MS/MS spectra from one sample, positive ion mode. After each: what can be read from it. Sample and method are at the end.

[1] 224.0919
164.071=1000 C9H10NO2+
182.082=380 C9H12NO3+
122.060=188 C7H8NO+
91.054=127 C7H7+
84.081=88 C5H10N+
165.074=80
155.975=71
200.973=70
85.028=53 C4H5O2+
141.959=49
70.065=49 C4H8N+
207.138=45
136.112=45 C9H14N+
76.076=44 C3H10NO+
Assignment: C11H14NO4+; most likely C11H13NO4 as [M+H]+. No structure assigned. Likely class: Phenylpropanoic acids. (p = 0.92). tR 2.3 min.
Chance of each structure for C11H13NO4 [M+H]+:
3-(3-acetamido-4-hydroxyphenyl)propanoic acid, CC(=O)Nc1cc(CCC(=O)O)ccc1O 25%
other 75%

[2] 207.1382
95.086=1000 C7H11+
149.096=918 C10H13O+
207.138=445 C13H19O2+ precursor
123.081=361 C8H11O+
107.086=267 C8H11+
119.086=234 C9H11+
67.055=183 C5H7+
161.133=175 C12H17+
165.128=159 C11H17O+
85.065=148 C5H9O+
189.128=146 C13H17O+
121.101=143 C9H13+
147.117=140 C11H15+
162.055=128
Assignment: The ion is C13H19O2+. (p = 1.00). tR 2.4 min.

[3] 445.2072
265.143=1000 C15H21O4+
247.133=211 C15H19O3+
266.147=172
193.086=161 C11H13O3+
111.044=130 C6H7O2+
199.112=70 C14H15O+
217.122=68 C14H17O2+
175.076=66 C11H11O2+
187.112=59 C13H15O+
147.081=50 C10H11O+
229.122=49 C15H17O2+
159.117=47 C12H15+
95.049=44 C6H7O+
145.101=44 C11H13+
Assignment: Level 2: C21H32O10 | [M+H]+ | CC(C=CC1(O)C2(C)COC1(C)CC(OC1OC(CO)C(O)C(O)C1O)C2)=CC(=O)O A positional isomer or stereoisomer could give the same spectrum. tR 2.5 min.

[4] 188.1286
138.092=1000 C8H12NO+
170.118=529 C9H16NO2+
110.097=427 C7H12N+
156.102=385 C8H14NO2+
125.096=245 C8H13O+
111.081=182 C7H11O+
140.107=123 C8H14NO+
153.091=116 C9H13O2+
83.086=107 C6H11+
139.095=96
110.060=83 C6H8NO+
95.086=82 C7H11+
107.086=73 C8H11+
93.070=69 C7H9+
Assignment: C9H18NO3+; most likely C9H17NO3 as [M+H]+. No structure assigned. (p = 0.97). tR 2.5 min.

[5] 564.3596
89.060=1000 C4H9O2+
133.086=559 C6H13O3+
177.112=124 C8H17O4+
87.044=110 C4H7O2+
90.063=39
134.090=35
131.071=31 C6H11O3+
Assignment: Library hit: dodecaethylene glycol; C24H50O13; [M+NH4]+; OCCOCCOCCOCCOCCOCCOCCOCCOCCOCCOCCOCCO. tR 2.7 min.

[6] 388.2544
89.060=1000 C4H9O2+
133.086=506 C6H13O3+
371.228=114 C16H35O9+
177.112=109 C8H17O4+
90.063=43
87.044=37
134.090=34
Assignment: C16H34O9, seen as [M+NH4]+; assigned to Octaethylene glycol, OCCOCCOCCOCCOCCOCCOCCOCCO. Likely class: Organooxygen compounds. (p = 0.90). tR 2.4 min.
Chance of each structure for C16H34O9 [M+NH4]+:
Octaethylene glycol, OCCOCCOCCOCCOCCOCCOCCOCCO 90%
other 10%

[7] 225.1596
225.160=1000 C12H21N2O2+ precursor
207.149=531 C12H19N2O+
155.070=72
123.081=63 C8H11O+
149.060=61
86.097=56 C5H12N+
209.081=53
181.050=53
208.153=50
179.154=39 C11H19N2+
95.086=38 C7H11+
149.096=36 C10H13O+
121.101=30 C9H13+
99.044=27 C5H7O2+
Assignment: C12H21N2O2+; most likely C12H20N2O2 as [M+H]+. No structure assigned. (p = 0.95). tR 2.4 min.

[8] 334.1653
281.117=1000 C18H17O3+
133.065=542 C9H9O+
107.049=266 C7H7O+
282.121=227
187.076=224 C12H11O2+
263.107=134 C18H15O2+
205.086=125 C12H13O3+
145.065=83 C10H9O+
164.070=79 C9H10NO2+
161.060=49 C10H9O2+
210.113=49 C11H16NO3+
182.082=47 C9H12NO3+
134.069=45
264.109=41
Assignment: C18H24NO5+; most likely C18H20O5 as [M+NH4]+. No structure assigned. (p = 0.96). tR 3.0 min.

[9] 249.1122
249.112=1000 C14H17O4+ precursor
159.081=263 C11H11O+
133.101=237 C10H13+
187.076=169 C12H11O2+
131.086=163 C10H11+
204.079=144 C12H12O3+•
129.070=125 C10H9+
161.096=107 C11H13O+
97.065=85 C6H9O+
59.050=84 C3H7O+
95.086=76 C7H11+
121.065=69 C8H9O+
189.091=68 C12H13O2+
171.081=68 C12H11O+
Assignment: The ion is C14H17O4+. (p = 1.00). tR 3.2 min.

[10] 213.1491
135.117=1000 C10H15+
167.070=193
136.121=109
133.102=91 C10H13+
195.139=86 C12H19O2+
107.049=77 C7H7O+
93.070=75 C7H9+
177.128=72 C12H17O+
149.133=71 C11H17+
163.076=69
79.054=53 C6H7+
107.086=52 C8H11+
195.102=52
135.081=47 C9H11O+
Assignment: The ion is C12H21O3+. (p = 1.00). tR 2.6 min.

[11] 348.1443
295.096=1000 C18H15O4+
267.101=282 C17H15O3+
296.100=184
313.107=116 C18H17O5+
249.091=90 C17H13O2+
268.105=47
221.096=44 C16H13O+
277.086=39
224.092=37
277.216=32
Assignment: C18H22NO6+; most likely C18H18O6 as [M+NH4]+. No structure assigned. (p = 0.97). tR 3.2 min.
Chance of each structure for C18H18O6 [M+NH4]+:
O=C(O)CCc1ccc(O)c(-c2cc(CCC(=O)O)ccc2O)c1 21%
2,2-bis(3-hydroxyphenyl)hexanedioic acid, O=C(O)CCCC(C(=O)O)(c1cccc(O)c1)c1cccc(O)c1 5%
other 74%

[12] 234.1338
217.107=1000 C10H17O5+
173.081=526 C8H13O4+
155.070=408 C8H11O3+
111.044=283 C6H7O2+
218.111=115
129.055=69 C6H9O3+
199.097=66 C10H15O4+
89.060=52 C4H9O2+
101.060=47 C5H9O2+
174.084=44
83.049=42 C5H7O+
156.074=35
Assignment: The ion is C10H20NO5+. (p = 1.00). tR 2.7 min.

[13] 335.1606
335.160=1000 C17H23N2O5+ precursor
235.108=316 C12H15N2O3+
116.071=161 C5H10NO2+
120.081=152 C8H10N+
86.096=108 C5H12N+
70.065=66 C4H8N+
84.081=58 C5H10N+
129.102=54 C6H13N2O+
72.081=54 C4H10N+
55.055=45 C4H7+
135.055=42 C7H7N2O+
101.060=40 C5H9O2+
236.111=39
81.033=32 C5H5O+
Assignment: Best ion formula, uncertain: C17H23N2O5+. This ion alone may not settle the call. (p = 0.75). tR 2.4 min.

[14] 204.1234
123.081=1000 C8H11O+
187.097=580 C9H15O4+
169.086=528 C9H13O3+
109.065=406 C7H9O+
141.091=385 C8H13O2+
81.070=340 C6H9+
151.076=311 C9H11O2+
95.086=288 C7H11+
84.081=126
124.084=97
105.070=92 C8H9+
126.055=77
79.055=77 C6H7+
91.054=76 C7H7+
Assignment: The ion is C9H18NO4+. (p = 1.00). tR 2.5 min.

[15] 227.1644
109.101=1000 C8H13+
123.081=603 C8H11O+
151.112=547 C10H15O+
209.154=433 C13H21O2+
125.096=377 C8H13O+
127.112=373 C8H15O+
99.044=281 C5H7O2+
121.101=245 C9H13+
71.050=233 C4H7O+
109.065=228 C7H9O+
133.102=222 C10H13+
99.081=202 C6H11O+
93.070=188 C7H9+
107.086=183 C8H11+
Assignment: C13H23O3+; most likely C13H22O3 as [M+H]+. No structure assigned. (p = 0.89). tR 2.9 min.
Chance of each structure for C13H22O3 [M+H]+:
6,6-dimethyl-2,5,10-undecanetrione, CC(=O)CCCC(C)(C)C(=O)CCC(C)=O 19%
other 81%

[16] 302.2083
143.118=1000 C7H15N2O+
86.097=854 C5H12N+
171.113=209 C8H15N2O2+
132.102=147 C6H14NO2+
75.056=92 C2H7N2O+
144.121=66
161.060=66 C10H9O2+
70.065=55 C4H8N+
221.081=49
189.124=45 C8H17N2O3+
116.071=44 C5H10NO2+
159.092=42 C10H11N2+
245.081=41
136.076=37
Assignment: C14H28N3O4+; most likely C14H27N3O4 as [M+H]+. No structure assigned. (p = 0.97). tR 2.6 min.
Chance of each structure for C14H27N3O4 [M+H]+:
Gly-Ile-Ile, CCC(C)C(NC(=O)C(NC(=O)CN)C(C)CC)C(=O)O 17%
Gly-Leu-Ile, CCC(C)C(NC(=O)C(CC(C)C)NC(=O)CN)C(=O)O 5%
Gly-Ile-Leu, CCC(C)C(NC(=O)CN)C(=O)NC(CC(C)C)C(=O)O 4%
other 74%

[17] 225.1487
73.065=1000 C4H9O+
123.081=623 C8H11O+
99.044=479 C5H7O2+
151.112=395 C10H15O+
149.096=384 C10H13O+
121.101=341 C9H13+
161.096=340 C11H13O+
209.154=340
133.102=301 C10H13+
107.086=295 C8H11+
125.096=269 C8H13O+
71.049=267 C4H7O+
207.138=265 C13H19O2+
137.097=262 C9H13O+
Assignment: Level 4: C13H21O3+. tR 2.8 min.

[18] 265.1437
265.143=1000 C15H21O4+ precursor
193.086=660 C11H13O3+
111.044=527 C6H7O2+
175.076=453 C11H11O2+
147.081=295 C10H11O+
159.117=221 C12H15+
105.070=201 C8H9+
159.081=200 C11H11O+
145.101=197 C11H13+
187.112=190 C13H15O+
119.086=183 C9H11+
95.049=180 C6H7O+
189.092=169 C12H13O2+
247.133=135 C15H19O3+
Assignment: The ion is C15H21O4+. (p = 1.00). tR 2.5 min.

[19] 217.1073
155.070=1000 C8H11O3+
173.081=828 C8H13O4+
111.044=759 C6H7O2+
217.107=611 C10H17O5+ precursor
83.049=187 C5H7O+
129.055=171 C6H9O3+
101.060=162 C5H9O2+
89.060=141 C4H9O2+
55.055=104 C4H7+
199.097=97 C10H15O4+
156.074=92
174.084=91
112.048=50
127.076=49 C7H11O2+
Assignment: The ion is C10H17O5+. (p = 0.99). tR 2.7 min.

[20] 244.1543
169.086=1000 C9H13O3+
109.065=622 C7H9O+
81.070=494 C6H9+
86.097=437
183.102=406 C10H15O3+
123.081=398 C8H11O+
227.128=385 C12H19O4+
167.107=300 C10H15O2+
194.118=294 C11H16NO2+
121.101=266 C9H13+
193.123=263
101.060=255 C5H9O2+
191.107=231 C12H15O2+
125.096=226 C8H13O+
Assignment: The ion is C12H22NO4+. (p = 1.00). tR 3.0 min.

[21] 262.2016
227.164=1000 C13H23O3+
109.101=911 C8H13+
127.112=829 C8H15O+
209.154=753 C13H21O2+
151.112=312 C10H15O+
191.143=232 C13H19O+
123.081=221 C8H11O+
228.168=179
210.157=110
71.049=110 C4H7O+
169.122=105 C10H17O2+
99.081=103 C6H11O+
173.133=102 C13H17+
149.133=98 C11H17+
Assignment: C13H28NO4+; most likely C13H24O4 as [M+NH4]+. No structure assigned. (p = 0.99). tR 2.8 min.
Chance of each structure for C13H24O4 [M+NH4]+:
CC(=O)CCC(O)C1(C)CCC(C(C)(C)O)O1 11%
other 89%

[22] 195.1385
135.117=1000 C10H15+
93.070=161 C7H9+
136.121=126
79.054=120 C6H7+
107.086=102 C8H11+
133.102=99 C10H13+
89.060=74
125.060=64 C7H9O2+
172.978=60
177.128=59 C12H17O+
131.951=56
195.138=54 C12H19O2+ precursor
149.962=49
81.070=48 C6H9+
Assignment: The ion is C12H19O2+. (p = 1.00). tR 2.6 min.

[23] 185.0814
153.055=1000 C8H9O3+
125.060=382 C7H9O2+
185.081=369 C9H13O4+ precursor
126.092=267
154.063=226 C8H10O3+•
169.050=76 C8H9O4+
154.058=56
110.036=56
170.058=56
109.065=48 C7H9O+
85.065=47 C5H9O+
84.960=34
121.101=32
126.063=31
Assignment: C9H13O4+; most likely C9H12O4 as [M+H]+. No structure assigned. (p = 0.99). tR 2.6 min.
Chance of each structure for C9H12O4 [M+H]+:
2,4,5-trimethoxyphenol, COc1cc(OC)c(OC)cc1O 20%
3,4,5-Trimethoxyphenol, COc1cc(O)cc(OC)c1OC 8%
other 72%

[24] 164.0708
136.076=1000 C8H10NO+
57.070=422
89.060=376
120.081=343 C8H10N+
164.071=332 C9H10NO2+ precursor
139.983=246
55.055=181 C4H7+
105.070=161 C8H9+
141.979=135
119.086=134
105.034=115 C7H5O+
116.966=102
123.081=96
133.065=81
Assignment: The ion is C9H10NO2+. (p = 1.00). tR 2.7 min.
Chance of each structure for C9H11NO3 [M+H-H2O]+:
Tyrosine, NC(Cc1ccc(O)cc1)C(=O)O 15%
other 85%

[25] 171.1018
97.101=1000 C7H13+
55.055=984 C4H7+
100.112=597
83.086=586 C6H11+
125.096=310 C8H13O+
107.086=274 C8H11+
79.054=193 C6H7+
69.070=181 C5H9+
67.055=173 C5H7+
81.070=162 C6H9+
111.081=138 C7H11O+
142.147=130
93.070=101 C7H9+
89.071=97
Assignment: C9H15O3+; most likely C9H14O3 as [M+H]+. No structure assigned. (p = 0.76). tR 3.0 min.

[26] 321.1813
196.097=1000 C10H14NO3+
321.181=853 C17H25N2O4+ precursor
126.092=315 C7H12NO+
178.087=197 C10H12NO2+
83.086=174 C6H11+
157.023=157
197.101=112
55.055=89 C4H7+
155.026=62
150.091=49 C9H12NO+
156.029=48 C6H6NO4+
185.018=42
303.171=38
108.081=36
Assignment: Best ion formula, uncertain: C17H25N2O4+. (p = 0.81). tR 2.9 min.

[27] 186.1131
126.092=1000 C7H12NO+
186.113=360 C9H16NO3+ precursor
83.086=116 C6H11+
138.092=99 C8H12NO+
127.095=95
109.065=86 C7H9O+
170.118=65
140.107=60 C8H14NO+
55.055=58 C4H7+
110.097=53 C7H12N+
125.096=51 C8H13O+
85.065=44 C5H9O+
156.102=42 C8H14NO2+
111.081=39
Assignment: The ion is C9H16NO3+. (p = 0.99). tR 2.6 min.

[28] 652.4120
89.060=1000 C4H9O2+
133.086=528 C6H13O3+
87.044=158 C4H7O2+
177.112=99 C8H17O4+
90.063=55
134.090=41
131.071=34 C6H11O3+
Assignment: Formula C28H58O15, ion [M+NH4]+. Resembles HO-PEG14-OH (OCCOCCOCCOCCOCCOCCOCCOCCOCCOCCOCCOCCOCCOCCO) but not peak for peak; possibly an isomer. tR 2.8 min.

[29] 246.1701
211.133=1000 C12H19O3+
124.087=825
193.123=523 C12H17O2+
95.086=223 C7H11+
147.117=223 C11H15+
125.060=213 C7H9O2+
187.087=194
212.137=192
109.065=174 C7H9O+
151.112=169 C10H15O+
101.060=162 C5H9O2+
169.086=160 C9H13O3+
123.081=144 C8H11O+
165.128=138 C11H17O+
Assignment: C12H24NO4+; most likely C12H20O4 as [M+NH4]+. No structure assigned. (p = 0.97). tR 2.8 min.

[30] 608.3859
89.060=1000 C4H9O2+
133.086=574 C6H13O3+
87.044=134 C4H7O2+
177.112=114 C8H17O4+
90.063=49
131.071=34
134.090=31
Assignment: Tentative: HO-PEG13-OH (C26H54O14, [M+NH4]+), OCCOCCOCCOCCOCCOCCOCCOCCOCCOCCOCCOCCOCCO, or a close isomer. tR 2.8 min.

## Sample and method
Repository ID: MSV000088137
